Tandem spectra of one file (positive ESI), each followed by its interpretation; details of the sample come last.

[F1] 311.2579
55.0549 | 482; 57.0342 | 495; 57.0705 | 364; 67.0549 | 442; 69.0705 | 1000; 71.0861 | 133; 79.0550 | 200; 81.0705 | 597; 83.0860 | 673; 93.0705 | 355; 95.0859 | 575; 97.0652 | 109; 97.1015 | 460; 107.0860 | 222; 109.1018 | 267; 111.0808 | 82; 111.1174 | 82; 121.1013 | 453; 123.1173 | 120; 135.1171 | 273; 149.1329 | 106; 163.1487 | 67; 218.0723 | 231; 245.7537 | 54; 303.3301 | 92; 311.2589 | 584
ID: The ion is C19H35O3+. (p = 1.00). tR 11.6 min.
Annotated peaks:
- 311.2589 C19H35O3+ (precursor)
- 163.1487 C12H19+
- 149.1329 C11H17+
- 135.1171 C10H15+
- 123.1173 C9H15+
- 121.1013 C9H13+
- 111.1174 C8H15+
- 111.0808 C7H11O+
- 109.1018 C8H13+
- 107.0860 C8H11+
- 97.1015 C7H13+
- 97.0652 C6H9O+
- 95.0859 C7H11+
- 93.0705 C7H9+
- 83.0860 C6H11+
- 81.0705 C6H9+
- 79.0550 C6H7+
- 71.0861 C5H11+
- 69.0705 C5H9+
- 67.0549 C5H7+
- 57.0705 C4H9+
- 57.0342 C3H5O+
- 55.0549 C4H7+

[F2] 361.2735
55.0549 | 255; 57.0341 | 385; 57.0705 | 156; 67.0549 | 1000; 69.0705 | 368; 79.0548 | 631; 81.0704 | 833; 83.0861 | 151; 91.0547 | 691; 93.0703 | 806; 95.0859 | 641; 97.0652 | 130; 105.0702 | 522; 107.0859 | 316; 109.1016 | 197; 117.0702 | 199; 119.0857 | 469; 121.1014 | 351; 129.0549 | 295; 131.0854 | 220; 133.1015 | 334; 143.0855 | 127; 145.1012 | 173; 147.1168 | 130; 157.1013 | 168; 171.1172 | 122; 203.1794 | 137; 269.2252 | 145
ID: The ion is C23H37O3+. (p = 1.00). tR 11.7 min.
Annotated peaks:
- 203.1794 C15H23+
- 171.1172 C13H15+
- 157.1013 C12H13+
- 147.1168 C11H15+
- 145.1012 C11H13+
- 143.0855 C11H11+
- 133.1015 C10H13+
- 131.0854 C10H11+
- 129.0549 C6H9O3+
- 121.1014 C9H13+
- 119.0857 C9H11+
- 117.0702 C9H9+
- 109.1016 C8H13+
- 107.0859 C8H11+
- 105.0702 C8H9+
- 97.0652 C6H9O+
- 95.0859 C7H11+
- 93.0703 C7H9+
- 91.0547 C7H7+
- 83.0861 C6H11+
- 81.0704 C6H9+
- 79.0548 C6H7+
- 69.0705 C5H9+
- 67.0549 C5H7+
- 57.0705 C4H9+
- 57.0341 C3H5O+
- 55.0549 C4H7+

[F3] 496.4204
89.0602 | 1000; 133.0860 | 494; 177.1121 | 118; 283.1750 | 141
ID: Ion C26H58NO7+, likely [M+NH4]+ of C26H54O7; structure open. (p = 0.91). tR 10.9 min.
Annotated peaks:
- 283.1750 C12H27O7+
Possible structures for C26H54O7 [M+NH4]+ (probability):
- 0.30 3,6,9,12,15,18-Hexaoxadotriacontan-1-ol, CCCCCCCCCCCCCCOCCOCCOCCOCCOCCOCCO
- 0.07 CCCCCCCCCCCCC(C)OCCOCCOCCOCCOCCOCCO (in silico)
- 0.63 none of these

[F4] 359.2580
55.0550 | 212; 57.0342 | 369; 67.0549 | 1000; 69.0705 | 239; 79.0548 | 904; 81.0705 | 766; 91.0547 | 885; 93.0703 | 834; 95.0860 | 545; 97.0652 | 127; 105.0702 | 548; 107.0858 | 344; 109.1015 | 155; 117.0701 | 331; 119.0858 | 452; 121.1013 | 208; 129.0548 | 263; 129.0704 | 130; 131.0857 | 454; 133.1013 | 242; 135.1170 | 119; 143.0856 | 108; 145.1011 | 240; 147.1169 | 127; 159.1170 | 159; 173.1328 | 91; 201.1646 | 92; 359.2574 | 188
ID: The ion is C23H35O3+. (p = 1.00). tR 11.4 min.
Annotated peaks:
- 359.2574 C23H35O3+ (precursor)
- 201.1646 C15H21+
- 173.1328 C13H17+
- 159.1170 C12H15+
- 147.1169 C11H15+
- 145.1011 C11H13+
- 143.0856 C11H11+
- 135.1170 C10H15+
- 133.1013 C10H13+
- 131.0857 C10H11+
- 129.0704 C10H9+
- 129.0548 C6H9O3+
- 121.1013 C9H13+
- 119.0858 C9H11+
- 117.0701 C9H9+
- 109.1015 C8H13+
- 107.0858 C8H11+
- 105.0702 C8H9+
- 97.0652 C6H9O+
- 95.0860 C7H11+
- 93.0703 C7H9+
- 91.0547 C7H7+
- 81.0705 C6H9+
- 79.0548 C6H7+
- 69.0705 C5H9+
- 67.0549 C5H7+
- 57.0342 C3H5O+
- 55.0550 C4H7+

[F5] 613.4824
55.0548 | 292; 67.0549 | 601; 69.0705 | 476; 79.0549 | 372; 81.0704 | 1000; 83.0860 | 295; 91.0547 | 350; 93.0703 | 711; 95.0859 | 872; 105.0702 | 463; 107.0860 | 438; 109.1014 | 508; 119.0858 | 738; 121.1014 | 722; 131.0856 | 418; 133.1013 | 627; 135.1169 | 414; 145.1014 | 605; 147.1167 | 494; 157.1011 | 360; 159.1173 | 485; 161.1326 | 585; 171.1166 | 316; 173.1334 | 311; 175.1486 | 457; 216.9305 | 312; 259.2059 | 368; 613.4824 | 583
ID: Ion C39H65O5+, likely [M+H]+ of C39H64O5; structure open. (p = 0.95). tR 11.7 min.
Annotated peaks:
- 613.4824 C39H65O5+ (precursor)
- 259.2059 C18H27O+
- 175.1486 C13H19+
- 173.1334 C13H17+
- 171.1166 C13H15+
- 161.1326 C12H17+
- 159.1173 C12H15+
- 157.1011 C12H13+
- 147.1167 C11H15+
- 145.1014 C11H13+
- 135.1169 C10H15+
- 133.1013 C10H13+
- 131.0856 C10H11+
- 121.1014 C9H13+
- 119.0858 C9H11+
- 109.1014 C8H13+
- 107.0860 C8H11+
- 105.0702 C8H9+
- 95.0859 C7H11+
- 93.0703 C7H9+
- 91.0547 C7H7+
- 83.0860 C6H11+
- 81.0704 C6H9+
- 79.0549 C6H7+
- 69.0705 C5H9+
- 67.0549 C5H7+
- 55.0548 C4H7+

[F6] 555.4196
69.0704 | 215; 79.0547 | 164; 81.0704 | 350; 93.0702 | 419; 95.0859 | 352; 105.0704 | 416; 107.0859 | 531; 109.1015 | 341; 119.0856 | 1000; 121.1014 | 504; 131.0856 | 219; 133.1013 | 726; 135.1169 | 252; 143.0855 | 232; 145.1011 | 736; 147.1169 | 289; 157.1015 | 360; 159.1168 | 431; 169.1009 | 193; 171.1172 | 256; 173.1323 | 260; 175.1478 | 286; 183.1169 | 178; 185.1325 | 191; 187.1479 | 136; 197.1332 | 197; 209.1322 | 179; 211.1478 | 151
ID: The ion is C39H55O2+. (p = 0.98). tR 11.5 min.
Annotated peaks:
- 211.1478 C16H19+
- 209.1322 C16H17+
- 197.1332 C15H17+
- 187.1479 C14H19+
- 185.1325 C14H17+
- 183.1169 C14H15+
- 175.1478 C13H19+
- 173.1323 C13H17+
- 171.1172 C13H15+
- 169.1009 C13H13+
- 159.1168 C12H15+
- 157.1015 C12H13+
- 147.1169 C11H15+
- 145.1011 C11H13+
- 143.0855 C11H11+
- 135.1169 C10H15+
- 133.1013 C10H13+
- 131.0856 C10H11+
- 121.1014 C9H13+
- 119.0856 C9H11+
- 109.1015 C8H13+
- 107.0859 C8H11+
- 105.0704 C8H9+
- 95.0859 C7H11+
- 93.0702 C7H9+
- 81.0704 C6H9+
- 79.0547 C6H7+
- 69.0704 C5H9+

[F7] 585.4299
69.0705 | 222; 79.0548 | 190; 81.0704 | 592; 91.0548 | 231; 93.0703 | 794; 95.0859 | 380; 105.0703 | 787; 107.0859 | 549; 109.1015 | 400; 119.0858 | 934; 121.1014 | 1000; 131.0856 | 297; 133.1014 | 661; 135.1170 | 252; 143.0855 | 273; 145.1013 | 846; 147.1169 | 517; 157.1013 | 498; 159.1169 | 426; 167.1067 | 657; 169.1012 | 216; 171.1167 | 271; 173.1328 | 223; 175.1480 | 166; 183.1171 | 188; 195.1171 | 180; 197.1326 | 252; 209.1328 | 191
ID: Formula C40H56O3, ion [M+H]+. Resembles Antheraxanthin (CC(C=CC=C(C)C=CC1=C(C)CC(O)CC1(C)C)=CC=CC=C(C)C=CC=C(C)C=CC12OC1(C)CC(O)CC2(C)C) but not peak for peak; possibly an isomer. tR 11.7 min.
Annotated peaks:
- 209.1328 C16H17+
- 197.1326 C15H17+
- 195.1171 C15H15+
- 183.1171 C14H15+
- 175.1480 C13H19+
- 173.1328 C13H17+
- 171.1167 C13H15+
- 169.1012 C13H13+
- 159.1169 C12H15+
- 157.1013 C12H13+
- 147.1169 C11H15+
- 145.1013 C11H13+
- 143.0855 C11H11+
- 135.1170 C10H15+
- 133.1014 C10H13+
- 131.0856 C10H11+
- 121.1014 C9H13+
- 119.0858 C9H11+
- 109.1015 C8H13+
- 107.0859 C8H11+
- 105.0703 C8H9+
- 95.0859 C7H11+
- 93.0703 C7H9+

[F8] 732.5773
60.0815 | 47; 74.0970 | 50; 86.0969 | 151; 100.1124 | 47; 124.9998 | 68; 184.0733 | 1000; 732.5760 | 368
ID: Not annotated. tR 11.3 min.

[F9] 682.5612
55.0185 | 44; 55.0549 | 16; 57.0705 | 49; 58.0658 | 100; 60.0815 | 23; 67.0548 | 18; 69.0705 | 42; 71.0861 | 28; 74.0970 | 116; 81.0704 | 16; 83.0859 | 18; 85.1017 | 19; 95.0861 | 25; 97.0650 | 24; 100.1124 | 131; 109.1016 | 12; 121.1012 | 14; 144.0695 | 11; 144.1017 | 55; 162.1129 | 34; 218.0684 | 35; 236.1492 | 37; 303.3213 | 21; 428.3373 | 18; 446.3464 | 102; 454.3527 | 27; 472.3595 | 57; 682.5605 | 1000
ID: DGTS or DGTA betaine lipid; DGTS 30:1; C40H75NO7; [M+H]+. tR 11.8 min.
Annotated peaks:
- 682.5605 C40H76NO7+ (precursor)
- 454.3527 C26H48NO5+
- 428.3373 C24H46NO5+
- 236.1492 C10H22NO5+
- 162.1129 C7H16NO3+
- 144.1017 C7H14NO2+
- 121.1012 C9H13+
- 109.1016 C8H13+
- 100.1124 C6H14N+
- 97.0650 C6H9O+
- 95.0861 C7H11+
- 85.1017 C6H13+
- 83.0859 C6H11+
- 81.0704 C6H9+
- 74.0970 C4H12N+
- 71.0861 C5H11+
- 69.0705 C5H9+
- 67.0548 C5H7+
- 58.0658 C3H8N+
- 57.0705 C4H9+
- 55.0549 C4H7+
- 55.0185 C3H3O+

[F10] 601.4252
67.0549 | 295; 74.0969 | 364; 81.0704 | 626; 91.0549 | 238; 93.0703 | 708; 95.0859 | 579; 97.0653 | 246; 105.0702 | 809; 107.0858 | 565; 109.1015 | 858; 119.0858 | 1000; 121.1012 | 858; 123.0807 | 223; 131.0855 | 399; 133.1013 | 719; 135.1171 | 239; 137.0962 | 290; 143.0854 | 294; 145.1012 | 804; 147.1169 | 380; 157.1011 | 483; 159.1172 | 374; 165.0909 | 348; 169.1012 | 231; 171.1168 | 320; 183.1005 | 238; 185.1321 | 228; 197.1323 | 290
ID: The ion is C40H57O4+. Likely class: Prenol lipids. (p = 1.00). tR 11.1 min.
Annotated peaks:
- 197.1323 C15H17+
- 185.1321 C14H17+
- 171.1168 C13H15+
- 169.1012 C13H13+
- 165.0909 C10H13O2+
- 159.1172 C12H15+
- 157.1011 C12H13+
- 147.1169 C11H15+
- 145.1012 C11H13+
- 143.0854 C11H11+
- 137.0962 C9H13O+
- 135.1171 C10H15+
- 133.1013 C10H13+
- 131.0855 C10H11+
- 123.0807 C8H11O+
- 121.1012 C9H13+
- 119.0858 C9H11+
- 109.1015 C8H13+
- 107.0858 C8H11+
- 105.0702 C8H9+
- 97.0653 C6H9O+
- 95.0859 C7H11+
- 93.0703 C7H9+
- 91.0549 C7H7+
- 81.0704 C6H9+
- 67.0549 C5H7+

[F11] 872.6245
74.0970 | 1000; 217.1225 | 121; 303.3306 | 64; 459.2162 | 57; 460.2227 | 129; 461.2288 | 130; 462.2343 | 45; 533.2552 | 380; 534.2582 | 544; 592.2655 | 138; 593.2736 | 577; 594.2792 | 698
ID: Unassigned. tR 11.6 min.

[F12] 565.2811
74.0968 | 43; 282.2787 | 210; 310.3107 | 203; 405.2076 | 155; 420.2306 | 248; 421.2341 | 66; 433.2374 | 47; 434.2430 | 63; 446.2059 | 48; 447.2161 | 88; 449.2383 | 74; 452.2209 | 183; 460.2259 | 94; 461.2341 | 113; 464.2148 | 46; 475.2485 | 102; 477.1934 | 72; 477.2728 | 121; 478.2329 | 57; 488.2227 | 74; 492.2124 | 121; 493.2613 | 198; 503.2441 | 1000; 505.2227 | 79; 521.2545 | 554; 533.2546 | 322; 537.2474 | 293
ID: No confident match or formula. tR 11.2 min.

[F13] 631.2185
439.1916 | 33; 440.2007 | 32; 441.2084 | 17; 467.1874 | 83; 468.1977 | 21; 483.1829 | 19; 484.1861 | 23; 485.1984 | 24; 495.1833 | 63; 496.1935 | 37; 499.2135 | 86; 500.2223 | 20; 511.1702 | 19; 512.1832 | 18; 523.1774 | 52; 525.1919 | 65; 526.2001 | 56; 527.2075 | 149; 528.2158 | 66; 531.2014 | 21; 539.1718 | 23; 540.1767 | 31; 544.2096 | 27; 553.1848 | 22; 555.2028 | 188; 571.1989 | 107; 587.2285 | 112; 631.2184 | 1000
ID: Ion C36H31N4O7+, likely [M+H]+ of C36H30N4O7; structure open. (p = 0.92). tR 11.1 min.
Annotated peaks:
- 631.2184 C36H31N4O7+ (precursor)
- 571.1989 C34H27N4O5+ loss of C2H4O2
- 555.2028 C34H27N4O4+ loss of C2H4O3
- 553.1848 C31H27N3O7+•
- 540.1767 C30H26N3O7+ loss of C6H5N
- 539.1718 C33H23N4O4+ loss of C3H8O3
- 525.1919 C32H29O7+
- 512.1832 C29H26N3O6+
- 496.1935 C34H26NO3+
- 495.1833 C32H23N4O2+
- 468.1977 C33H26NO2+
- 439.1916 C29H27O4+
Possible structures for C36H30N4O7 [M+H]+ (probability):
- 0.24 C=CC1=C(C(=O)OC)c2cc3[nH]c(cc4nc(c5c6[nH]c(cc1n2)c(C)c6C(=O)C5C(=O)OC)C(C=CC(=O)O)=C4C)c(C)c3C=C
- 0.09 C=CC1=C(C(=O)OC)c2cc3[nH]c(cc4nc(c5c6[nH]c(cc1n2)c(C)c6C(=O)C5C(=O)O)C(C=CC(=O)OC)=C4C)c(C)c3C=C (in silico)
- 0.04 C=CC1=C(C)C2=CC3=NC(=C4C5=NC(=C(C)C5=C(O)C4C(=O)OC)C=c4[nH]c(c(CC(=O)O)c4C=C)=CC1=N2)C(C=CC(=O)O)=C3C
- 0.63 none of these

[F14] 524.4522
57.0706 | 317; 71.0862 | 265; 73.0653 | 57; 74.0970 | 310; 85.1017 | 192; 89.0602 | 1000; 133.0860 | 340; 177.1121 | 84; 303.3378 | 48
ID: The ion is C28H62NO7+. (p = 0.99). tR 11.4 min.
Annotated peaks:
- 85.1017 C6H13+
- 73.0653 C4H9O+
- 71.0862 C5H11+
- 57.0706 C4H9+

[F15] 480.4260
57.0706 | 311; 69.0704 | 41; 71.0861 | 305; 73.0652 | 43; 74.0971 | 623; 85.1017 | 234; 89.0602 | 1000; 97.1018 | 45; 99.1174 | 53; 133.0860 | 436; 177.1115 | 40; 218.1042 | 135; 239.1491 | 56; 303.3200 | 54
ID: The ion is C26H58NO6+. Likely class: Organooxygen compounds. (p = 0.98). tR 11.4 min.
Annotated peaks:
- 239.1491 C10H23O6+
- 99.1174 C7H15+
- 97.1018 C7H13+
- 85.1017 C6H13+
- 73.0652 C4H9O+
- 71.0861 C5H11+
- 69.0704 C5H9+
- 57.0706 C4H9+

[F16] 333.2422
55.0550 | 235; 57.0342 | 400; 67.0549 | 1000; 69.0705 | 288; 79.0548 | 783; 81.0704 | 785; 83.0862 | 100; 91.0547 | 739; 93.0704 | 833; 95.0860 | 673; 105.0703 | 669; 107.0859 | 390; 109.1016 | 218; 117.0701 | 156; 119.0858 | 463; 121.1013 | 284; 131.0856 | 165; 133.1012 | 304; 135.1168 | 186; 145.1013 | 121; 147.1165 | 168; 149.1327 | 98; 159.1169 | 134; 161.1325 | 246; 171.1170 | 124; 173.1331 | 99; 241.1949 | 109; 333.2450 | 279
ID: The ion is C21H33O3+. (p = 1.00). tR 11.2 min.
Annotated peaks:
- 333.2450 C21H33O3+ (precursor)
- 241.1949 C18H25+ loss of C3H8O3
- 173.1331 C13H17+
- 171.1170 C13H15+
- 161.1325 C12H17+
- 159.1169 C12H15+
- 149.1327 C11H17+
- 147.1165 C11H15+
- 145.1013 C11H13+
- 135.1168 C10H15+
- 133.1012 C10H13+
- 131.0856 C10H11+
- 121.1013 C9H13+
- 119.0858 C9H11+
- 117.0701 C9H9+
- 109.1016 C8H13+
- 107.0859 C8H11+
- 105.0703 C8H9+
- 95.0860 C7H11+
- 93.0704 C7H9+
- 91.0547 C7H7+
- 83.0862 C6H11+
- 81.0704 C6H9+
- 79.0548 C6H7+
- 69.0705 C5H9+
- 67.0549 C5H7+
- 57.0342 C3H5O+
- 55.0550 C4H7+

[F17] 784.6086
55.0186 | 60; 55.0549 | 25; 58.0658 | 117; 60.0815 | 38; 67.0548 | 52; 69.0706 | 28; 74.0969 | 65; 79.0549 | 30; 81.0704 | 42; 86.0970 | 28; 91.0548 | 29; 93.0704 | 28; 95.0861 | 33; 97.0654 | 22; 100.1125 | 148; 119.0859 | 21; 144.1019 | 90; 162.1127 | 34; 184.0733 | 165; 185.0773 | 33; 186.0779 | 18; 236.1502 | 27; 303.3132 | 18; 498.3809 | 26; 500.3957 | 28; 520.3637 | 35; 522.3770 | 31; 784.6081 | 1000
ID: Fragments are those of a DGTS or DGTA betaine lipid. Mass fits DGTS 38:6, C48H81NO7, as [M+H]+. tR 11.8 min.
Annotated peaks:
- 784.6081 C48H82NO7+ (precursor)
- 520.3637 C30H50NO6+
- 500.3957 C28H54NO6+
- 498.3809 C28H52NO6+
- 236.1502 C10H22NO5+
- 162.1127 C7H16NO3+
- 144.1019 C7H14NO2+
- 119.0859 C9H11+
- 100.1125 C6H14N+
- 97.0654 C6H9O+
- 95.0861 C7H11+
- 93.0704 C7H9+
- 91.0548 C7H7+
- 81.0704 C6H9+
- 79.0549 C6H7+
- 74.0969 C4H12N+
- 69.0706 C5H9+
- 67.0548 C5H7+
- 58.0658 C3H8N+
- 55.0549 C4H7+
- 55.0186 C3H3O+

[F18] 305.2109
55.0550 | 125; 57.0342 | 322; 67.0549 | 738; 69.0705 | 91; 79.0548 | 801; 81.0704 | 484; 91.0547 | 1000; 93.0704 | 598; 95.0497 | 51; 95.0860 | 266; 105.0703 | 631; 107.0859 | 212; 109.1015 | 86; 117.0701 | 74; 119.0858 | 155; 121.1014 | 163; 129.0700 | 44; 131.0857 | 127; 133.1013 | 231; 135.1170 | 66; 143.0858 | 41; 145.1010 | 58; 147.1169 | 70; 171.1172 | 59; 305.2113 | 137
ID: The ion is C19H29O3+. (p = 0.99). tR 11.1 min.
Annotated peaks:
- 305.2113 C19H29O3+ (precursor)
- 171.1172 C13H15+
- 147.1169 C11H15+
- 145.1010 C11H13+
- 143.0858 C11H11+
- 135.1170 C10H15+
- 133.1013 C10H13+
- 131.0857 C10H11+
- 129.0700 C10H9+
- 121.1014 C9H13+
- 119.0858 C9H11+
- 117.0701 C9H9+
- 109.1015 C8H13+
- 107.0859 C8H11+
- 105.0703 C8H9+
- 95.0860 C7H11+
- 95.0497 C6H7O+
- 93.0704 C7H9+
- 91.0547 C7H7+
- 81.0704 C6H9+
- 79.0548 C6H7+
- 69.0705 C5H9+
- 67.0549 C5H7+
- 57.0342 C3H5O+
- 55.0550 C4H7+

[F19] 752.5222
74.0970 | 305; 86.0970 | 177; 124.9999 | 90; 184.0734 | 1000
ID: phosphatidylcholine; PC 34:5; C42H74NO8P; [M+H]+. tR 11.6 min.
Annotated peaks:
- 184.0734 C5H15NO4P+
- 124.9999 C2H6O4P+
- 86.0970 C5H12N+
- 74.0970 C4H12N+

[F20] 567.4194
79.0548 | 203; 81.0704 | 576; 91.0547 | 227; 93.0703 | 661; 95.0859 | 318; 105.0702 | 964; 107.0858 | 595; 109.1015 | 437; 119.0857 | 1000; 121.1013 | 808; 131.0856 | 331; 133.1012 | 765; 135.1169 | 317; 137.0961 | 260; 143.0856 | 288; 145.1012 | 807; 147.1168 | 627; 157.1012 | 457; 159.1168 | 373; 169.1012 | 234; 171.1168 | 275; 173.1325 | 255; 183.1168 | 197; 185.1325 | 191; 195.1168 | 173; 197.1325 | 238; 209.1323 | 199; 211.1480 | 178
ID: The ion is C40H55O2+. Likely class: Prenol lipids. (p = 1.00). tR 11.5 min.
Annotated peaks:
- 211.1480 C16H19+
- 209.1323 C16H17+
- 197.1325 C15H17+
- 195.1168 C15H15+
- 185.1325 C14H17+
- 183.1168 C14H15+
- 173.1325 C13H17+
- 171.1168 C13H15+
- 169.1012 C13H13+
- 159.1168 C12H15+
- 157.1012 C12H13+
- 147.1168 C11H15+
- 145.1012 C11H13+
- 143.0856 C11H11+
- 137.0961 C9H13O+
- 135.1169 C10H15+
- 133.1012 C10H13+
- 131.0856 C10H11+
- 121.1013 C9H13+
- 119.0857 C9H11+
- 109.1015 C8H13+
- 107.0858 C8H11+
- 105.0702 C8H9+
- 95.0859 C7H11+
- 93.0703 C7H9+
- 91.0547 C7H7+
- 81.0704 C6H9+
- 79.0548 C6H7+

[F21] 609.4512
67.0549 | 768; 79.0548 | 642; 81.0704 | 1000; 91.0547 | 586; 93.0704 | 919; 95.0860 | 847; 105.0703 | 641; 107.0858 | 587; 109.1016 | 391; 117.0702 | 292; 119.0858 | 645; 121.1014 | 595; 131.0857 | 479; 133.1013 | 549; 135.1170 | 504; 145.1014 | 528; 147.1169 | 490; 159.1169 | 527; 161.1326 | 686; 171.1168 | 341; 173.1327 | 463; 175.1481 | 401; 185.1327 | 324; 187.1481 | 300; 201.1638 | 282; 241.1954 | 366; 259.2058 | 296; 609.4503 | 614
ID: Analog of DG 36:6; mass difference -4.0313, -H4. Likely C39H60O5, observed as [M+H]+. Most simply four fewer hydrogens (two more double bonds or rings), position undetermined. The scaffold is a hypothesis. tR 11.2 min.
Annotated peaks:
- 609.4503 C39H61O5+ (precursor)
- 259.2058 C18H27O+
- 201.1638 C15H21+
- 187.1481 C14H19+
- 185.1327 C14H17+
- 175.1481 C13H19+
- 173.1327 C13H17+
- 171.1168 C13H15+
- 161.1326 C12H17+
- 159.1169 C12H15+
- 147.1169 C11H15+
- 145.1014 C11H13+
- 135.1170 C10H15+
- 133.1013 C10H13+
- 131.0857 C10H11+
- 121.1014 C9H13+
- 119.0858 C9H11+
- 117.0702 C9H9+
- 109.1016 C8H13+
- 107.0858 C8H11+
- 105.0703 C8H9+
- 95.0860 C7H11+
- 93.0704 C7H9+
- 91.0547 C7H7+
- 81.0704 C6H9+
- 79.0548 C6H7+
- 67.0549 C5H7+

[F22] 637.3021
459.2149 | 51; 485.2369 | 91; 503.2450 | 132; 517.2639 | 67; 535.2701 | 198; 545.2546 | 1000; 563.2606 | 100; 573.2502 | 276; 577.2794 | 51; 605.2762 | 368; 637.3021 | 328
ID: Ion C37H41N4O6+, likely [M+H]+ of C37H40N4O6; structure open. Likely class: Tetrapyrroles and derivatives. (p = 0.98). tR 11.4 min.
Annotated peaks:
- 637.3021 C37H41N4O6+ (precursor)
- 605.2762 C36H37N4O5+ loss of CH4O
- 573.2502 C35H33N4O4+ loss of C2H8O2
- 545.2546 C31H35N3O6+•
- 535.2701 C30H37N3O6+•
Possible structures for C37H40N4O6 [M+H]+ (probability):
- 0.26 C=Cc1c(C)c2cc3nc(c(CC(=O)OC)c4nc(cc5[nH]c(cc1[nH]2)c(C)c5CC)C(C)=C4C(=O)OC)C(=CCC(=O)OC)C3C
- 0.03 C=Cc1c(C)c2cc3nc(c(CCC(=O)OC)c4nc(cc5[nH]c(cc1[nH]2)c(C)c5CC)C(C)=C4C(=O)OC)C(CCC(=O)O)=C3C
- 0.71 none of these

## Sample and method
Source given for the study: environmental samples
Instrument: Q Exactive HF
Preparation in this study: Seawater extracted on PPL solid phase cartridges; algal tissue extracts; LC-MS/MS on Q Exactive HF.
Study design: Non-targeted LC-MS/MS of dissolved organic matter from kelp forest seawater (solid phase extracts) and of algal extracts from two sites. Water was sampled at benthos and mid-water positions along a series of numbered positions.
This injection: setting: kelp forest site 1; material: algal tissue extract
Data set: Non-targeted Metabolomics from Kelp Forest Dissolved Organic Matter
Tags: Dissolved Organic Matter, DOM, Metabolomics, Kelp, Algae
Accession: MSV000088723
